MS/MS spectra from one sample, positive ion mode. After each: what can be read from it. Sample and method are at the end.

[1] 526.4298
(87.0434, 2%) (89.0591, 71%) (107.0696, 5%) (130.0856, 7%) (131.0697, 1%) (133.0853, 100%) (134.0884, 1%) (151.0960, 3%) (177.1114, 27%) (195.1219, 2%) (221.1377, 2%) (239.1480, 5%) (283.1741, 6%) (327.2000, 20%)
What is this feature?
Likely formula C27H56O8 ([M+NH4]+, ion C27H60NO8+). Class: Organooxygen compounds. Eluted at 10.4 min.
Peak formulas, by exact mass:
107.0696 C4H11O3+
239.1480 C10H23O6+
283.1741 C12H27O7+
327.2000 C14H31O8+
Candidates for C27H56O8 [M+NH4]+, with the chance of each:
CCCCCCCCCCCCCOCCOCCOCCOCCOCCOCCOCCO, p=0.19
CCCCCCCCCCCC(C)OCCOCCOCCOCCOCCOCCOCCO (in silico), p=0.10
not listed, p=0.71

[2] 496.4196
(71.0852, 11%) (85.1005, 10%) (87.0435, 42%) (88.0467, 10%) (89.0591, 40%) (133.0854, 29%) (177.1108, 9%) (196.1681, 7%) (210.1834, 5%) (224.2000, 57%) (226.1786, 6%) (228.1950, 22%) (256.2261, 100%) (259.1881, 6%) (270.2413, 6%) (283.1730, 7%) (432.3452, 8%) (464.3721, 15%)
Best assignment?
Ion formula C26H58NO7+; adduct and structure open. Class: Organooxygen compounds. Eluted at 10.9 min.
Peak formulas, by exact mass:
71.0852 C5H11+
85.1005 C6H13+
87.0435 C4H7O2+
196.1681 C12H22NO+
210.1834 C13H24NO+
224.2000 C14H26NO+
226.1786 C13H24NO2+
228.1950 C13H26NO2+
256.2261 C15H30NO2+
259.1881 C14H27O4+
270.2413 C16H32NO2+
283.1730 C12H27O7+

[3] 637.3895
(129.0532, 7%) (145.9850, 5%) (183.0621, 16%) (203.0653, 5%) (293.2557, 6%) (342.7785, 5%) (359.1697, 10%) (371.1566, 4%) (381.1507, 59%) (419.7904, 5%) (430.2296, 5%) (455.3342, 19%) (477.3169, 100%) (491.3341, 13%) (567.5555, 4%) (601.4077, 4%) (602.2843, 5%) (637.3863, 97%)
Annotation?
Likely formula C33H58O10 ([M+Na]+, ion C33H58NaO10+). Class: Glycerolipids. Eluted at 11.5 min.
Peak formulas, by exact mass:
129.0532 C6H9O3+
183.0621 C7H12NaO4+
381.1507 C17H26NaO8+
455.3342 C26H47O6+
491.3341 C29H47O6+
637.3863 C33H58NaO10+ (precursor)
Candidates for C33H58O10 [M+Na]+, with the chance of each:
CCCCCCCCCCCCCCCC(=O)OCC(COC(=O)CCCCC(=O)OC)OC(=O)CCCCC(=O)OC, p=0.51
C=C(CCCCCCCCCCCCCC)OOCC(COC(=O)CCCCC(=O)OC)OC(=O)CCCCC(=O)OC, p=0.12
not listed, p=0.37

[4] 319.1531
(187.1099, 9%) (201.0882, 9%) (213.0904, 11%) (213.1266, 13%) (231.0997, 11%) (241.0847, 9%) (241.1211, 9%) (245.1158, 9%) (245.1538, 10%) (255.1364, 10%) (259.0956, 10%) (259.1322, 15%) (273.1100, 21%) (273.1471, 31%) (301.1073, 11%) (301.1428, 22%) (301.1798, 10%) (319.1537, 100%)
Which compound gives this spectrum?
Likely formula C18H22O5 ([M+H]+, ion C18H23O5+). Eluted at 15.8 min.
Peak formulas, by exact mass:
187.1099 C13H15O+
213.0904 C14H13O2+
213.1266 C15H17O+
231.0997 C14H15O3+
241.0847 C15H13O3+
241.1211 C16H17O2+
245.1158 C15H17O3+
255.1364 C17H19O2+
259.0956 C15H15O4+
259.1322 C16H19O3+
273.1100 C16H17O4+
273.1471 C17H21O3+
301.1428 C18H21O4+
319.1537 C18H23O5+ (precursor)

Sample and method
Source given for the study: environmental samples
Acquired on: Q Exactive
This injection: setting: GOSHIP cruise, Pacific, deep water (>500 m); material: deep seawater dissolved organic matter
Study: Refractory Dissolved Organic Matter Project - Lab
Repository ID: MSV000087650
